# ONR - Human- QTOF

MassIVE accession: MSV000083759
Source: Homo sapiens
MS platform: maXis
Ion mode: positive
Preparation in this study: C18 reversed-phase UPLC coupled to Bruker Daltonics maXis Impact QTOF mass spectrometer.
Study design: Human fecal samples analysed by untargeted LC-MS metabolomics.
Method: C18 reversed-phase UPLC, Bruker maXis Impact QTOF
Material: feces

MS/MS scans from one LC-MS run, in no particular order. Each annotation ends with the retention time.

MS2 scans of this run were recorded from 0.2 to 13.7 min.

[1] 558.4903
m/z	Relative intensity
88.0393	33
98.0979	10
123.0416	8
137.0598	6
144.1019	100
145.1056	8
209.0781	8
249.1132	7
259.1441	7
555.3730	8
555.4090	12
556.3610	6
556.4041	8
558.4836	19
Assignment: Composition C36H64NO3+; not identified further. RT 9.5 min.
Peak formulas, by exact mass: 88.0393 C3H6NO2+ | 137.0598 C8H9O2+ | 144.1019 C7H14NO2+ | 558.4836 C36H64NO3+ precursor

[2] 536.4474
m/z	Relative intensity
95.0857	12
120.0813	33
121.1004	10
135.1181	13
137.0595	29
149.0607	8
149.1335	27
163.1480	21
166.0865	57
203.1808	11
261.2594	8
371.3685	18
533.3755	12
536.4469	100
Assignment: C36H57NO2, [M+H]+: CC(C)CCCC(C)C1CCC2C3CCC4CC(NC(Cc5ccccc5)C(=O)O)CCC4(C)C3CCC12C or an isomer (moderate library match). RT 9.4 min.
Peak formulas, by exact mass: 95.0857 C7H11+ | 120.0813 C8H10N+ | 121.1004 C9H13+ | 149.0607 C9H9O2+ | 149.1335 C11H17+ | 163.1480 C12H19+ | 166.0865 C9H12NO2+ | 371.3685 C27H47+ | 536.4469 C36H58NO2+ precursor

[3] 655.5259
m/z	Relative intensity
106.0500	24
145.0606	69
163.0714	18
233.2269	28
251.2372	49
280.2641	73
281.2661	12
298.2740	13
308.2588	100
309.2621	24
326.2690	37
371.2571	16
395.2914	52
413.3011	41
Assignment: Ion C37H71N2O7+, likely [M+H]+ of C37H70N2O7; structure open. Class: Carboxylic acids and derivatives. RT 10.8 min.
Structure candidates for C37H70N2O7 [M+H]+, most likely first: CC(C)CCCCCCCCCCCC(=O)OC(CCCCCCCCCCCC(C)C)CC(=O)NCC(=O)NC(CO)C(=O)O, p=0.49 | NAGlySer 15:0/17:0, CCCCCCCCCCCCCCC(=O)OC(CCCCCCCC)CCCCCCCC(=O)NCC(=O)NC(CO)C(=O)O, p=0.05 | other, p=0.46
Peak formulas, by exact mass: 106.0500 C3H8NO3+ | 145.0606 C5H9N2O3+ | 163.0714 C5H11N2O4+ | 233.2269 C17H29+ | 251.2372 C17H31O+ | 280.2641 C18H34NO+ | 298.2740 C18H36NO2+ | 308.2588 C19H34NO2+ | 326.2690 C19H36NO3+ | 395.2914 C22H39N2O4+ | 413.3011 C22H41N2O5+

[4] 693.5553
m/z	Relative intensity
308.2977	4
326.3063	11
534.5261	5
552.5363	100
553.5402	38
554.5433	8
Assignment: [M+H]+ of PE-Cer 35:0;O3, C37H77N2O7P. RT 10.1 min.
Peak formulas, by exact mass: 326.3063 C20H40NO2+ | 534.5261 C35H68NO2+ | 552.5363 C35H70NO3+

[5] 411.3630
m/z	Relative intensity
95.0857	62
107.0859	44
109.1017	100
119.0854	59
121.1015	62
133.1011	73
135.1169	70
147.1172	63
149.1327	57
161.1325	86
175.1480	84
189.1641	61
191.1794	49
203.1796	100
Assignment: Ion C29H47O+, likely [M+H]+ of C29H46O; structure open. Class: Prenol lipids. RT 8.7 min.
Structure candidates for C29H46O [M+H]+, most likely first: CC1(C)CCC2CCC3(C)C(=CCC4C5(C)CCC(=O)C(C)(C)C5CCC43C)C2C1, p=0.29 | CC1CCC2(C)CCC3(C)C(=CCC4C5(C)CCC(=O)C(C)C5CCC43C)C2C1C, p=0.03 | other, p=0.68
Peak formulas, by exact mass: 95.0857 C7H11+ | 107.0859 C8H11+ | 109.1017 C8H13+ | 119.0854 C9H11+ | 121.1015 C9H13+ | 133.1011 C10H13+ | 135.1169 C10H15+ | 147.1172 C11H15+ | 149.1327 C11H17+ | 161.1325 C12H17+ | 175.1480 C13H19+ | 189.1641 C14H21+ | 191.1794 C14H23+ | 203.1796 C15H23+

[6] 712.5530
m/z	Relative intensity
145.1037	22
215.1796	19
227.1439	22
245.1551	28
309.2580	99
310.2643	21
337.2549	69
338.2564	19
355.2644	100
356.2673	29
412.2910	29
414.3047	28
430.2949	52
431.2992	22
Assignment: Ion C44H74NO6+, likely [M+H]+ of C44H73NO6; structure open. RT 10.8 min.
Structure candidates for C44H73NO6 [M+H]+, most likely first: CCCCCCCCC=CCCCCCCCC(=O)OC1CCC2(C)C(CCC3C2CC(=O)C2(C)C(C(C)CCC(=O)NCC(=O)O)CCC32)C1 (in silico), p=0.16 | other, p=0.84
Peak formulas, by exact mass: 215.1796 C16H23+ | 227.1439 C16H19O+ | 245.1551 C16H21O2+ | 309.2580 C23H33+ | 355.2644 C24H35O2+ | 430.2949 C26H40NO4+

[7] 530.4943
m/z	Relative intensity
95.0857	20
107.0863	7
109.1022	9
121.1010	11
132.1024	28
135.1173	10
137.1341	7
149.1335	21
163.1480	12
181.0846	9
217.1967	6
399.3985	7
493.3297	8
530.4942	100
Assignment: Composition C35H64NO2+; not identified further. RT 10.1 min.
Peak formulas, by exact mass: 95.0857 C7H11+ | 107.0863 C8H11+ | 109.1022 C8H13+ | 121.1010 C9H13+ | 132.1024 C6H14NO2+ | 135.1173 C10H15+ | 149.1335 C11H17+ | 163.1480 C12H19+ | 399.3985 C29H51+ | 530.4942 C35H64NO2+ precursor

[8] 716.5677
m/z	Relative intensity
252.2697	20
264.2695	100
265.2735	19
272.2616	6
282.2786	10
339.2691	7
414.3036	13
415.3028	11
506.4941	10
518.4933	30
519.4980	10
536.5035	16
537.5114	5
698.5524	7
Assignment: Ion C40H78NO9+, likely [M+H]+ of C40H77NO9; structure open. RT 10.2 min.
Peak formulas, by exact mass: 252.2697 C17H34N+ | 264.2695 C18H34N+ | 282.2786 C18H36NO+ | 339.2691 C24H35O+ | 506.4941 C33H64NO2+ | 518.4933 C34H64NO2+ | 536.5035 C34H66NO3+

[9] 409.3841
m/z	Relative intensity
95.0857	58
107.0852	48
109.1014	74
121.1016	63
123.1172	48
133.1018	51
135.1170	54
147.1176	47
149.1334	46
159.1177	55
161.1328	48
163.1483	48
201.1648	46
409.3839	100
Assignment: Composition C30H49+; not identified further. RT 10.7 min.
Peak formulas, by exact mass: 95.0857 C7H11+ | 107.0852 C8H11+ | 109.1014 C8H13+ | 121.1016 C9H13+ | 123.1172 C9H15+ | 133.1018 C10H13+ | 135.1170 C10H15+ | 147.1176 C11H15+ | 149.1334 C11H17+ | 159.1177 C12H15+ | 161.1328 C12H17+ | 163.1483 C12H19+ | 201.1648 C15H21+ | 409.3839 C30H49+ precursor

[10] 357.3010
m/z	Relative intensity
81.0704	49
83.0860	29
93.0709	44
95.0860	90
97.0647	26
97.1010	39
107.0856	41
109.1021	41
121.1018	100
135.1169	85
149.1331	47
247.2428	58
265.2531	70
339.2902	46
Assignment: MG 18:1, C21H40O4, [M+H]+ (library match). (monoacylglycerol). RT 8.7 min.
Peak formulas, by exact mass: 81.0704 C6H9+ | 83.0860 C6H11+ | 93.0709 C7H9+ | 95.0860 C7H11+ | 97.0647 C6H9O+ | 97.1010 C7H13+ | 107.0856 C8H11+ | 109.1021 C8H13+ | 121.1018 C9H13+ | 135.1169 C10H15+ | 149.1331 C11H17+ | 247.2428 C18H31+ | 265.2531 C18H33O+ | 339.2902 C21H39O3+

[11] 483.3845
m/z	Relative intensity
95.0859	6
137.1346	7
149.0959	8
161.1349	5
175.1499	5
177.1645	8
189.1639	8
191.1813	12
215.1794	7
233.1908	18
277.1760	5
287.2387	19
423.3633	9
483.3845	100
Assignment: Ion C32H51O3+, likely [M+H]+ of C32H50O3; structure open. Class: Prenol lipids. RT 10.3 min.
Structure candidates for C32H50O3 [M+H]+, most likely first: CC(=O)OC1CCC2(C)C(CCC3(C)C2C(=O)C=C2C4C(C)C(C)CCC4(C)CCC23C)C1(C)C, p=0.16 | CC(=O)OC1CCC2(C)C(CCC3(C)C2C(=O)C=C2C4CC(C)(C)CCC4(C)CCC23C)C1(C)C, p=0.09 | CC(=O)OC1CCC2(C)C3=CC(=O)C4C5CC(C)(C)CCC5(C)CCC4(C)C3(C)CCC2C1(C)C, p=0.04 | CC(=O)OC1CCC2(C)C(CCC3(C)C2C(=O)C=C2C4C(C(C)C)CCC4(C)CCC23C)C1(C)C, p=0.04 | other, p=0.67
Peak formulas, by exact mass: 95.0859 C7H11+ | 149.0959 C10H13O+ | 177.1645 C13H21+ | 189.1639 C14H21+ | 215.1794 C16H23+ | 233.1908 C16H25O+ | 287.2387 C20H31O+ | 423.3633 C30H47O+ | 483.3845 C32H51O3+ precursor

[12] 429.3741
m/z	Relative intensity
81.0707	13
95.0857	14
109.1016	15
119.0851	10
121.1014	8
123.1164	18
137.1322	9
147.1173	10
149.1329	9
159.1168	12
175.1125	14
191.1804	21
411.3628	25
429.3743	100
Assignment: Ion C29H49O2+, likely [M+H]+ of C29H48O2; structure open. RT 10.0 min.
Peak formulas, by exact mass: 81.0707 C6H9+ | 95.0857 C7H11+ | 109.1016 C8H13+ | 119.0851 C9H11+ | 121.1014 C9H13+ | 123.1164 C9H15+ | 137.1322 C10H17+ | 147.1173 C11H15+ | 149.1329 C11H17+ | 159.1168 C12H15+ | 175.1125 C12H15O+ | 191.1804 C14H23+ | 411.3628 C29H47O+ | 429.3743 C29H49O2+ precursor

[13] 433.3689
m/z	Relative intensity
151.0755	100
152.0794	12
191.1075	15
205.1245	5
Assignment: Ion C28H49O3+, likely [M+H]+ of C28H48O3; structure open. Class: Prenol lipids. RT 9.3 min.
Structure candidates for C28H48O3 [M+H]+, most likely first: 13'-Hydroxy-gamma-tocopherol, Cc1c(O)cc2c(c1C)OC(C)(CCCC(C)CCCC(C)CCCC(C)CO)CC2, p=0.30 | Cc1cc(O)c(C)c2c1OC(C)(CCCC(C)CCCC(C)CCCC(C)CO)CC2 (in silico), p=0.04 | other, p=0.66
Peak formulas, by exact mass: 151.0755 C9H11O2+ | 191.1075 C12H15O2+

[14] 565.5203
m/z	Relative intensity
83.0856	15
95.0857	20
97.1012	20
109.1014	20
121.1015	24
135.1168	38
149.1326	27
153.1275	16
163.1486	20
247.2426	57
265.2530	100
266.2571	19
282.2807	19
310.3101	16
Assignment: Composition C36H69O4+; not identified further. Class: Fatty Acyls. RT 9.1 min.
Peak formulas, by exact mass: 83.0856 C6H11+ | 95.0857 C7H11+ | 97.1012 C7H13+ | 109.1014 C8H13+ | 121.1015 C9H13+ | 135.1168 C10H15+ | 149.1326 C11H17+ | 153.1275 C10H17O+ | 163.1486 C12H19+ | 247.2426 C18H31+ | 265.2530 C18H33O+

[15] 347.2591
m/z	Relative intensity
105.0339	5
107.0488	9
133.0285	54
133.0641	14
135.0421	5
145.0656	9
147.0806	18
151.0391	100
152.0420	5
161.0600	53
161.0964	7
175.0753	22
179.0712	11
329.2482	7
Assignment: [M+H]+ of C22H34O3. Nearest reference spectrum Ginkgolic acid, CCCCCCC=CCCCCCCCc1cccc(O)c1C(=O)O; the fit is partial, so an isomer is as likely. Chain, branch and double-bond positions are not determined. RT 9.3 min.
Peak formulas, by exact mass: 107.0488 C7H7O+ | 133.0285 C8H5O2+ | 133.0641 C9H9O+ | 145.0656 C10H9O+ | 147.0806 C10H11O+ | 151.0391 C8H7O3+ | 161.0600 C10H9O2+ | 161.0964 C11H13O+ | 175.0753 C11H11O2+ | 179.0712 C10H11O3+ | 329.2482 C22H33O2+

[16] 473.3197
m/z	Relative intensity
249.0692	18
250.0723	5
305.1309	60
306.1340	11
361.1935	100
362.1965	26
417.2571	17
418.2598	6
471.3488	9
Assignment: Ion C29H46O3P+, likely [M+H]+ of C29H45O3P; structure open. RT 9.8 min.
Structure candidates for C29H45O3P [M+H]+, most likely first: CC(C)(C)c1ccc(OP(C)(=O)Oc2ccc(C(C)(C)C)cc2C(C)(C)C)c(C(C)(C)C)c1, p=0.25 | bis(2,4-ditert-butylphenyl) methyl phosphite, COP(Oc1ccc(C(C)(C)C)cc1C(C)(C)C)Oc1ccc(C(C)(C)C)cc1C(C)(C)C, p=0.14 | Cc1cc(C(C)(C)C)c(OP(O)Oc2ccc(C(C)(C)C)cc2C(C)(C)C)c(C(C)(C)C)c1, p=0.11 | other, p=0.50
Peak formulas, by exact mass: 305.1309 C17H22O3P+ | 361.1935 C21H30O3P+ | 417.2571 C25H38O3P+

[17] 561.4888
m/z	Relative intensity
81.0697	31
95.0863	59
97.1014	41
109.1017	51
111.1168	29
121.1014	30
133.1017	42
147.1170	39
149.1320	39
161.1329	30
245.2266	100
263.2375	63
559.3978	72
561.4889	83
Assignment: Composition C36H65O4+; not identified further. RT 8.7 min.
Peak formulas, by exact mass: 81.0697 C6H9+ | 95.0863 C7H11+ | 97.1014 C7H13+ | 109.1017 C8H13+ | 111.1168 C8H15+ | 121.1014 C9H13+ | 133.1017 C10H13+ | 147.1170 C11H15+ | 149.1320 C11H17+ | 161.1329 C12H17+ | 245.2266 C18H29+ | 263.2375 C18H31O+ | 561.4889 C36H65O4+ precursor

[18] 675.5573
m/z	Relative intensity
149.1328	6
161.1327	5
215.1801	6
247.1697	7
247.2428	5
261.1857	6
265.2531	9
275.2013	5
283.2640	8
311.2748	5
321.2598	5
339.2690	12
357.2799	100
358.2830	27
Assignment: Composition C42H75O6+; not identified further. Class: Steroids and steroid derivatives. RT 10.4 min.
Peak formulas, by exact mass: 149.1328 C11H17+ | 161.1327 C12H17+ | 215.1801 C16H23+ | 247.1697 C16H23O2+ | 247.2428 C18H31+ | 261.1857 C17H25O2+ | 265.2531 C18H33O+ | 275.2013 C18H27O2+ | 283.2640 C18H35O2+ | 311.2748 C23H35+ | 339.2690 C24H35O+ | 357.2799 C24H37O2+

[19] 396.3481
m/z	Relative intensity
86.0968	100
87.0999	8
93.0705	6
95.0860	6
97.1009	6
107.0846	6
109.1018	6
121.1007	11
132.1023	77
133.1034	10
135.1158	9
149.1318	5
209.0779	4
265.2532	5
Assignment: C24H45NO3, seen as [M+H]+: FA 18:1 amide of leucine. RT 9.0 min.
Peak formulas, by exact mass: 86.0968 C5H12N+ | 93.0705 C7H9+ | 95.0860 C7H11+ | 97.1009 C7H13+ | 109.1018 C8H13+ | 121.1007 C9H13+ | 132.1023 C6H14NO2+ | 149.1318 C11H17+ | 265.2532 C18H33O+
